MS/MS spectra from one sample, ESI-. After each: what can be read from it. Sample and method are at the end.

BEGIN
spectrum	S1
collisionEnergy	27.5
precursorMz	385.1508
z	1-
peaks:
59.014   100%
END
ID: The ion is C18H25O9-.
Annotated peaks: 59.014: C2H3O2-

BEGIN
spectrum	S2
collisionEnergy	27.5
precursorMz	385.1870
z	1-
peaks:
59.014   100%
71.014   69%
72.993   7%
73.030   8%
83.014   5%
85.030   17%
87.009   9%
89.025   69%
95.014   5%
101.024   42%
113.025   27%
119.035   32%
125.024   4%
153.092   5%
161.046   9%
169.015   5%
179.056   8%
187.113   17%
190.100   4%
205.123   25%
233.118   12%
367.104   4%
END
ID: Likely formula C19H30O8 ([M-H]-, ion C19H29O8-).
Annotated peaks: 233.118: C14H17O3-; 205.123: C13H17O2-; 187.113: C13H15O-; 179.056: C6H11O6-; 169.015: C7H5O5-; 161.046: C6H9O5-; 153.092: C9H13O2-; 125.024: C6H5O3-; 119.035: C4H7O4-; 113.025: C5H5O3-; 101.024: C4H5O3-; 95.014: C5H3O2-; 89.025: C3H5O3-; 87.009: C3H3O3-; 85.030: C4H5O2-; 83.014: C4H3O2-; 73.030: C3H5O2-; 72.993: C2HO3-; 71.014: C3H3O2-; 59.014: C2H3O2-

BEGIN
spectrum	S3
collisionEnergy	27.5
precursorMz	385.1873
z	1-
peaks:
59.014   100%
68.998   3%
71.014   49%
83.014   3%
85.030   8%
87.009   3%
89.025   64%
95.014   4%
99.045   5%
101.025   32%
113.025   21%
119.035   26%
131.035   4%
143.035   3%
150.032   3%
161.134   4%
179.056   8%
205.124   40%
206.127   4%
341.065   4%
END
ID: Likely formula C19H30O8 ([M-H]-, ion C19H29O8-).
Annotated peaks: 205.124: C13H17O2-; 179.056: C6H11O6-; 161.134: C12H17-; 119.035: C4H7O4-; 113.025: C5H5O3-; 101.025: C4H5O3-; 99.045: C5H7O2-; 95.014: C5H3O2-; 89.025: C3H5O3-; 85.030: C4H5O2-; 71.014: C3H3O2-; 59.014: C2H3O2-

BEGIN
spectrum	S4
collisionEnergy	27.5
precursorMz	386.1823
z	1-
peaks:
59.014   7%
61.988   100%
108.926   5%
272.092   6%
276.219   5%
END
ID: The ion is C18H28NO8-.
Annotated peaks: 272.092: C15H14NO4-; 59.014: C2H3O2-

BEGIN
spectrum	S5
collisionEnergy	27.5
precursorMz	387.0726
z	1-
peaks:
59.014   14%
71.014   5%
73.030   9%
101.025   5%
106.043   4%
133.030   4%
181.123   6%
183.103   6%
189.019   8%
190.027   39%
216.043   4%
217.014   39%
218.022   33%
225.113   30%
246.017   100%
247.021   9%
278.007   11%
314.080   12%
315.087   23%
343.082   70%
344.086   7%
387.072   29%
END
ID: Likely formula C19H16O9 ([M-H]-, ion C19H15O9-).
Annotated peaks: 387.072: C19H15O9- (precursor); 343.082: C18H15O7- (loss of CO2); 315.087: C17H15O6- (loss of C2O3); 314.080: C17H14O6-•; 218.022: C11H6O5-•; 190.027: C10H6O4-•; 101.025: C4H5O3-; 73.030: C3H5O2-; 71.014: C3H3O2-; 59.014: C2H3O2-

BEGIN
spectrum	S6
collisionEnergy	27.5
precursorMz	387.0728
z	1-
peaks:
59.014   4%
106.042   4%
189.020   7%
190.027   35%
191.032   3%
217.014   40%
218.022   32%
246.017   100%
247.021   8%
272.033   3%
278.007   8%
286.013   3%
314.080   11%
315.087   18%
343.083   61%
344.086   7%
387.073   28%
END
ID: Likely formula C19H16O9 ([M-H]-, ion C19H15O9-).
Annotated peaks: 387.073: C19H15O9- (precursor); 343.083: C18H15O7- (loss of CO2); 315.087: C17H15O6- (loss of C2O3); 314.080: C17H14O6-•; 218.022: C11H6O5-•; 190.027: C10H6O4-•; 59.014: C2H3O2-

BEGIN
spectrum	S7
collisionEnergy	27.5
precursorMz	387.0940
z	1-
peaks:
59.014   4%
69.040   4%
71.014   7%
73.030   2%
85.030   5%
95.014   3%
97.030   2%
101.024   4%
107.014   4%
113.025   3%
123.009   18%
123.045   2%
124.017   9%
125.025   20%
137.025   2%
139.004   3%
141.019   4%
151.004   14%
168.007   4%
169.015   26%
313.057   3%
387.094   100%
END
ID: The ion is C16H19O11-.
Annotated peaks: 387.094: C16H19O11- (precursor); 313.057: C13H13O9- (loss of C3H6O2); 169.015: C7H5O5-; 168.007: C7H4O5-•; 141.019: C6H5O4-; 137.025: C7H5O3-; 125.025: C6H5O3-; 124.017: C6H4O3-•; 123.045: C7H7O2-; 113.025: C5H5O3-; 101.024: C4H5O3-; 97.030: C5H5O2-; 95.014: C5H3O2-; 85.030: C4H5O2-; 73.030: C3H5O2-; 71.014: C3H3O2-; 59.014: C2H3O2-

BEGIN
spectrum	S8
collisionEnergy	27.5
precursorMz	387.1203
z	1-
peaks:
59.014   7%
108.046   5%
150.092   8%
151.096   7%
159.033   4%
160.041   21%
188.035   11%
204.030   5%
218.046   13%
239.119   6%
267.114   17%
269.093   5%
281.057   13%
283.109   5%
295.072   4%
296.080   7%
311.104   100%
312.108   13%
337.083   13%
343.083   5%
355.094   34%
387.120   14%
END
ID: Likely formula C19H20N2O7 ([M-H]-, ion C19H19N2O7-).
Annotated peaks: 387.120: C19H19N2O7- (precursor); 355.094: C18H15N2O6- (loss of CH4O); 343.083: C18H15O7- (loss of CH4N2); 337.083: C18H13N2O5- (loss of CH6O2); 311.104: C17H15N2O4- (loss of C2H4O3); 295.072: C16H11N2O4- (loss of C3H8O3); 283.109: C16H15N2O3-; 281.057: C15H9N2O4-; 269.093: C15H13N2O3-; 267.114: C16H15N2O2-; 239.119: C15H15N2O-; 218.046: C11H8NO4-; 204.030: C10H6NO4-; 188.035: C10H6NO3-; 160.041: C9H6NO2-; 150.092: C9H12NO-; 108.046: C6H6NO-; 59.014: C2H3O2-

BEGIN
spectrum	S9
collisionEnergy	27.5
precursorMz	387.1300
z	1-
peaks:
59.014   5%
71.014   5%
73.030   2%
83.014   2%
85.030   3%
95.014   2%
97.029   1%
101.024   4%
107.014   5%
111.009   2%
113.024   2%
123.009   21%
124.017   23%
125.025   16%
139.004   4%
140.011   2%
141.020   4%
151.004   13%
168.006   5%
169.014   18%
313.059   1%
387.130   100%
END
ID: Likely formula C17H24O10 ([M-H]-, ion C17H23O10-).
Annotated peaks: 387.130: C17H23O10- (precursor); 169.014: C7H5O5-; 168.006: C7H4O5-•; 141.020: C6H5O4-; 140.011: C6H4O4-•; 125.025: C6H5O3-; 124.017: C6H4O3-•; 113.024: C5H5O3-; 111.009: C5H3O3-; 101.024: C4H5O3-; 97.029: C5H5O2-; 95.014: C5H3O2-; 85.030: C4H5O2-; 83.014: C4H3O2-; 73.030: C3H5O2-; 71.014: C3H3O2-; 59.014: C2H3O2-

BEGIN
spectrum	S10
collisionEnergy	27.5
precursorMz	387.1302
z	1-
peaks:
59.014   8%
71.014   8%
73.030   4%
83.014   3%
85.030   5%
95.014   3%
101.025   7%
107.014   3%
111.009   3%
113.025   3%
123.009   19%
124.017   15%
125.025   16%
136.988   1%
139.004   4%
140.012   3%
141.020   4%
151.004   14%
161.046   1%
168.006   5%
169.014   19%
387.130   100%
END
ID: Likely formula C17H24O10 ([M-H]-, ion C17H23O10-).
Annotated peaks: 387.130: C17H23O10- (precursor); 169.014: C7H5O5-; 168.006: C7H4O5-•; 161.046: C6H9O5-; 141.020: C6H5O4-; 140.012: C6H4O4-•; 125.025: C6H5O3-; 124.017: C6H4O3-•; 113.025: C5H5O3-; 111.009: C5H3O3-; 101.025: C4H5O3-; 95.014: C5H3O2-; 85.030: C4H5O2-; 83.014: C4H3O2-; 73.030: C3H5O2-; 71.014: C3H3O2-; 59.014: C2H3O2-

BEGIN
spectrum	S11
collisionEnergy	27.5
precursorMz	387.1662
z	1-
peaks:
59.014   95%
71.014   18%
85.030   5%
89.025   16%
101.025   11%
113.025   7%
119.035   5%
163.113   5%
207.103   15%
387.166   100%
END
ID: Likely formula C18H28O9 ([M-H]-, ion C18H27O9-). Likely class: Fatty Acyls.
Candidates for C18H28O9 [M-H]-, with the chance of each: 12:4+3O fatty acyl hexoside, O=C(O)CC1CCC(=O)C1CC=CCCOC1OC(CO)C(O)C(O)C1O 0.30; CC=CC(CC1C(=O)CCC1CC(=O)O)OC1OC(CO)C(O)C(O)C1O 0.07; beta-Glucopyranosyl-11-hydroxyjasmonic acid, CC(C=CCC1C(=O)CCC1CC(=O)O)OC1OC(CO)C(O)C(O)C1O 0.05; O=C(O)CC1CCC(=O)C1CC=CCCOC1C(CO)OC(O)C(O)C1O 0.04; CCC=CCC1C(=O)CC(OC2OC(CO)C(O)C(O)C2O)C1CC(=O)O 0.04; other 0.50
Annotated peaks: 387.166: C18H27O9- (precursor); 207.103: C12H15O3-; 163.113: C11H15O-; 119.035: C4H7O4-; 113.025: C5H5O3-; 101.025: C4H5O3-; 89.025: C3H5O3-; 85.030: C4H5O2-; 71.014: C3H3O2-; 59.014: C2H3O2-

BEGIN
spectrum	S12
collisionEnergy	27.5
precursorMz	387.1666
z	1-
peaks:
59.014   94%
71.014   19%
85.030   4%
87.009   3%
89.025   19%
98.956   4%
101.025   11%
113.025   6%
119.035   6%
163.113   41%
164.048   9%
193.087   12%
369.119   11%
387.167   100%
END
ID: Likely formula C18H28O9 ([M-H]-, ion C18H27O9-). Likely class: Fatty Acyls.
Candidates for C18H28O9 [M-H]-, with the chance of each: 12:4+3O fatty acyl hexoside, O=C(O)CC1CCC(=O)C1CC=CCCOC1OC(CO)C(O)C(O)C1O 0.30; CC=CC(CC1C(=O)CCC1CC(=O)O)OC1OC(CO)C(O)C(O)C1O 0.07; beta-Glucopyranosyl-11-hydroxyjasmonic acid, CC(C=CCC1C(=O)CCC1CC(=O)O)OC1OC(CO)C(O)C(O)C1O 0.05; O=C(O)CC1CCC(=O)C1CC=CCCOC1C(CO)OC(O)C(O)C1O 0.04; CCC=CCC1C(=O)CC(OC2OC(CO)C(O)C(O)C2O)C1CC(=O)O 0.04; other 0.50
Annotated peaks: 387.167: C18H27O9- (precursor); 193.087: C11H13O3-; 163.113: C11H15O-; 119.035: C4H7O4-; 113.025: C5H5O3-; 101.025: C4H5O3-; 89.025: C3H5O3-; 85.030: C4H5O2-; 71.014: C3H3O2-; 59.014: C2H3O2-

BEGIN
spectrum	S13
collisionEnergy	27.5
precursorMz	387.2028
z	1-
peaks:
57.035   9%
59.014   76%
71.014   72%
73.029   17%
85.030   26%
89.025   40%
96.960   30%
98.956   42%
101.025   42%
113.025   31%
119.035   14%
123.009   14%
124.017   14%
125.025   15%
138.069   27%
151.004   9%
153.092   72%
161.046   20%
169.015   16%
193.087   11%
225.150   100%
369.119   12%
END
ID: The ion is C19H31O8-.
Annotated peaks: 225.150: C13H21O3-; 193.087: C11H13O3-; 169.015: C7H5O5-; 161.046: C6H9O5-; 153.092: C9H13O2-; 138.069: C8H10O2-•; 125.025: C6H5O3-; 124.017: C6H4O3-•; 119.035: C4H7O4-; 113.025: C5H5O3-; 101.025: C4H5O3-; 89.025: C3H5O3-; 85.030: C4H5O2-; 73.029: C3H5O2-; 71.014: C3H3O2-; 59.014: C2H3O2-; 57.035: C3H5O-

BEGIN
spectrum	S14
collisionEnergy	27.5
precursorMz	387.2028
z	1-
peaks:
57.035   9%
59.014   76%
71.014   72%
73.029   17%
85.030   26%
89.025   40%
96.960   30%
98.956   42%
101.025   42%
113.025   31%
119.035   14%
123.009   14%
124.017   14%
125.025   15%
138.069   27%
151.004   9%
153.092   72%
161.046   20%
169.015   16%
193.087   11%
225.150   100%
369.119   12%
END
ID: The ion is C19H31O8-.
Annotated peaks: 225.150: C13H21O3-; 193.087: C11H13O3-; 169.015: C7H5O5-; 161.046: C6H9O5-; 153.092: C9H13O2-; 138.069: C8H10O2-•; 125.025: C6H5O3-; 124.017: C6H4O3-•; 119.035: C4H7O4-; 113.025: C5H5O3-; 101.025: C4H5O3-; 89.025: C3H5O3-; 85.030: C4H5O2-; 73.029: C3H5O2-; 71.014: C3H3O2-; 59.014: C2H3O2-; 57.035: C3H5O-

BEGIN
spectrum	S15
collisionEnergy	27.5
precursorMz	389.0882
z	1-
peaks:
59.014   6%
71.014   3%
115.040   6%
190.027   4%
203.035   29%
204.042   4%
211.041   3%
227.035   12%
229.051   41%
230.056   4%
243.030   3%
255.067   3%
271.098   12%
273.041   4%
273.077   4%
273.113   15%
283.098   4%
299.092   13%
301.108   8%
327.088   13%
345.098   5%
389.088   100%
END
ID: Likely formula C19H18O9 ([M-H]-, ion C19H17O9-).
Annotated peaks: 389.088: C19H17O9- (precursor); 345.098: C18H17O7- (loss of CO2); 327.088: C18H15O6- (loss of CH2O3); 301.108: C17H17O5- (loss of C2O4); 299.092: C17H15O5- (loss of C2H2O4); 283.098: C17H15O4-; 273.113: C16H17O4-; 273.077: C15H13O5-; 273.041: C14H9O6-; 271.098: C16H15O4-; 255.067: C15H11O4-; 243.030: C13H7O5-; 229.051: C13H9O4-; 227.035: C13H7O4-; 211.041: C13H7O3-; 203.035: C11H7O4-; 115.040: C5H7O3-; 71.014: C3H3O2-; 59.014: C2H3O2-

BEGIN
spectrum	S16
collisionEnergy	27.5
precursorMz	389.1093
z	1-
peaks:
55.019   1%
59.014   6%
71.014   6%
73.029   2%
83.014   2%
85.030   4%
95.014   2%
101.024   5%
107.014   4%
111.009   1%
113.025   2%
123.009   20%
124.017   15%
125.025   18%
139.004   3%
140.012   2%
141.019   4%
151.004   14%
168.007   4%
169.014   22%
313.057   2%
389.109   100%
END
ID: Likely formula C16H22O11 ([M-H]-, ion C16H21O11-).
Candidates for C16H22O11 [M-H]-, with the chance of each: CC(O)COC1OC(COC(=O)c2cc(O)c(O)c(O)c2)C(O)C(O)C1O 0.14; CC(CO)OC1OC(COC(=O)c2cc(O)c(O)c(O)c2)C(O)C(O)C1O (in silico) 0.05; other 0.81
Annotated peaks: 389.109: C16H21O11- (precursor); 313.057: C13H13O9- (loss of C3H8O2); 169.014: C7H5O5-; 168.007: C7H4O5-•; 141.019: C6H5O4-; 140.012: C6H4O4-•; 125.025: C6H5O3-; 124.017: C6H4O3-•; 113.025: C5H5O3-; 111.009: C5H3O3-; 101.024: C4H5O3-; 95.014: C5H3O2-; 85.030: C4H5O2-; 83.014: C4H3O2-; 73.029: C3H5O2-; 71.014: C3H3O2-; 59.014: C2H3O2-; 55.019: C3H3O-

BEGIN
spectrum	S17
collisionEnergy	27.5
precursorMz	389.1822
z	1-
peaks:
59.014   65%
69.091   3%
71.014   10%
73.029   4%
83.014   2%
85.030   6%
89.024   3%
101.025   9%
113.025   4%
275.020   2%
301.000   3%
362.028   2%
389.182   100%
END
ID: Likely formula C18H30O9 ([M-H]-, ion C18H29O9-).
Annotated peaks: 389.182: C18H29O9- (precursor); 113.025: C5H5O3-; 101.025: C4H5O3-; 89.024: C3H5O3-; 85.030: C4H5O2-; 73.029: C3H5O2-; 71.014: C3H3O2-; 59.014: C2H3O2-

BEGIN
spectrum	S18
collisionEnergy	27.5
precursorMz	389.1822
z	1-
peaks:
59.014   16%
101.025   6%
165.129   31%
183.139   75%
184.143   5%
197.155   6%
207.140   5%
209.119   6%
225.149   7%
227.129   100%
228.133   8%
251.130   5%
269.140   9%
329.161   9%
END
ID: Likely formula C18H30O9 ([M-H]-, ion C18H29O9-).
Annotated peaks: 329.161: C16H25O7- (loss of C2H4O2); 269.140: C14H21O5-; 251.130: C14H19O4-; 227.129: C12H19O4-; 225.149: C13H21O3-; 209.119: C12H17O3-; 207.140: C13H19O2-; 197.155: C12H21O2-; 183.139: C11H19O2-; 165.129: C11H17O-; 101.025: C4H5O3-; 59.014: C2H3O2-

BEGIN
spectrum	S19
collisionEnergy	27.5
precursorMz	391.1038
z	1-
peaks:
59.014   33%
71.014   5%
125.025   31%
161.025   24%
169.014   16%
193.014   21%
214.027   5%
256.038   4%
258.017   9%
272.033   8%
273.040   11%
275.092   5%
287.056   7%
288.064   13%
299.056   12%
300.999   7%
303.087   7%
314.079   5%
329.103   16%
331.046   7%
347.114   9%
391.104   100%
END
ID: Tentative composition C19H19O9-.
Annotated peaks: 391.104: C19H19O9- (precursor); 347.114: C18H19O7- (loss of CO2); 331.046: C16H11O8- (loss of C3H8O); 329.103: C18H17O6- (loss of CH2O3); 314.079: C17H14O6-•; 303.087: C16H15O6- (loss of C3H4O3); 299.056: C16H11O6- (loss of C3H8O3); 288.064: C15H12O6-•; 287.056: C15H11O6-; 275.092: C15H15O5-; 273.040: C14H9O6-; 272.033: C14H8O6-•; 256.038: C14H8O5-•; 193.014: C9H5O5-; 169.014: C7H5O5-; 161.025: C9H5O3-; 125.025: C6H5O3-; 71.014: C3H3O2-; 59.014: C2H3O2-

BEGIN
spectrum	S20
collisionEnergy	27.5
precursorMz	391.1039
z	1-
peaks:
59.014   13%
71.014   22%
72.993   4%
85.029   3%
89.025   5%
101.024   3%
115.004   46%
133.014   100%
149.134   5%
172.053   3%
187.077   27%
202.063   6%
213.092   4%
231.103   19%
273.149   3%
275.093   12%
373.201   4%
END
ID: Likely formula C19H20O9 ([M-H]-, ion C19H19O9-).
Annotated peaks: 275.093: C15H15O5-; 231.103: C14H15O3-; 187.077: C12H11O2-; 133.014: C4H5O5-; 115.004: C4H3O4-; 89.025: C3H5O3-; 72.993: C2HO3-; 71.014: C3H3O2-; 59.014: C2H3O2-

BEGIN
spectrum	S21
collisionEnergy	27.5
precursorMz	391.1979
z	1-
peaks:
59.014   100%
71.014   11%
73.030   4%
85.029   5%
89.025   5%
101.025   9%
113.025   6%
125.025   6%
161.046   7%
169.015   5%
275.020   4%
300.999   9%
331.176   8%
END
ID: The ion is C18H31O9-.
Annotated peaks: 331.176: C16H27O7- (loss of C2H4O2); 169.015: C7H5O5-; 161.046: C6H9O5-; 125.025: C6H5O3-; 113.025: C5H5O3-; 101.025: C4H5O3-; 89.025: C3H5O3-; 85.029: C4H5O2-; 71.014: C3H3O2-; 59.014: C2H3O2-

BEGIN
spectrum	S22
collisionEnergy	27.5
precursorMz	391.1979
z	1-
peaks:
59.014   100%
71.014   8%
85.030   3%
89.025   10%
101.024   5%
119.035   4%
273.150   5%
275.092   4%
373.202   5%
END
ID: The ion is C18H31O9-. Likely class: Fatty Acyls.
Annotated peaks: 275.092: C15H15O5-; 273.150: C17H21O3-; 101.024: C4H5O3-; 89.025: C3H5O3-; 71.014: C3H3O2-; 59.014: C2H3O2-

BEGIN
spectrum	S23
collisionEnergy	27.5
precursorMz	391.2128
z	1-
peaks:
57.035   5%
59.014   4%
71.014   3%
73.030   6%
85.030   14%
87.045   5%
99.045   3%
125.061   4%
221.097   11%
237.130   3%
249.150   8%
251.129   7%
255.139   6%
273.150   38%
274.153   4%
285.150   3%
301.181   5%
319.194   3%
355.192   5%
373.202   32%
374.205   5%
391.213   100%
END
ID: Likely formula C22H32O6 ([M-H]-, ion C22H31O6-).
Candidates for C22H32O6 [M-H]-, with the chance of each: CC(O)(C=O)C1CCC2(O)C3=CC(=O)C4CC(O)C(O)CC4(C)C3CCC12C 0.15; CC12CCC3C(CCC4(O)CC(O)CCC34O)C1(O)CCC2C1=CC(=O)OC1 0.10; other 0.75
Annotated peaks: 391.213: C22H31O6- (precursor); 373.202: C22H29O5- (loss of H2O); 355.192: C22H27O4- (loss of 2 H2O); 301.181: C19H25O3- (loss of C3H6O3); 285.150: C18H21O3-; 273.150: C17H21O3-; 255.139: C17H19O2-; 251.129: C14H19O4-; 249.150: C15H21O3-; 125.061: C7H9O2-; 99.045: C5H7O2-; 87.045: C4H7O2-; 85.030: C4H5O2-; 73.030: C3H5O2-; 71.014: C3H3O2-; 59.014: C2H3O2-; 57.035: C3H5O-

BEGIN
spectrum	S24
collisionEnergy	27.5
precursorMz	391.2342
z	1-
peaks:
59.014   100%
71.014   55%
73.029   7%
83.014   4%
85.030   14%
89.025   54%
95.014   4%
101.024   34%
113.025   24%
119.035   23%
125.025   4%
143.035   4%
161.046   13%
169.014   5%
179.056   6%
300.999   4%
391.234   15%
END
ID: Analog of Linarionoside B (CC1=C(CCC(C)OC2OC(CO)C(O)C(O)C2O)C(C)(C)CC(O)C1); mass difference +18.0106, +H2O. That gives C19H35O8-. Suggests water added: a hydrated form, or a less dehydrated ion of the same compound. The scaffold is a hypothesis.
Annotated peaks: 391.234: C19H35O8- (precursor); 179.056: C6H11O6-; 169.014: C7H5O5-; 161.046: C6H9O5-; 143.035: C6H7O4-; 125.025: C6H5O3-; 119.035: C4H7O4-; 113.025: C5H5O3-; 101.024: C4H5O3-; 95.014: C5H3O2-; 89.025: C3H5O3-; 85.030: C4H5O2-; 83.014: C4H3O2-; 73.029: C3H5O2-; 71.014: C3H3O2-; 59.014: C2H3O2-

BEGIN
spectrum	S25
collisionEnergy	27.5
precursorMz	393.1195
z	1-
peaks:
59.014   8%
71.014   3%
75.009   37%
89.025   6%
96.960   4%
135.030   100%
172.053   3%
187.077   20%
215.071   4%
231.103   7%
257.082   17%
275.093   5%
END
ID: Likely formula C19H22O9 ([M-H]-, ion C19H21O9-).
Annotated peaks: 275.093: C15H15O5-; 257.082: C15H13O4-; 231.103: C14H15O3-; 187.077: C12H11O2-; 135.030: C4H7O5-; 89.025: C3H5O3-; 75.009: C2H3O3-; 59.014: C2H3O2-

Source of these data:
Organism listed for the study: Stachyurus yunnanensis
MS platform: Q Exactive
Dataset: Reference metabolome of Stachyurus yunnanensis, several tissues, redundant spectra removed
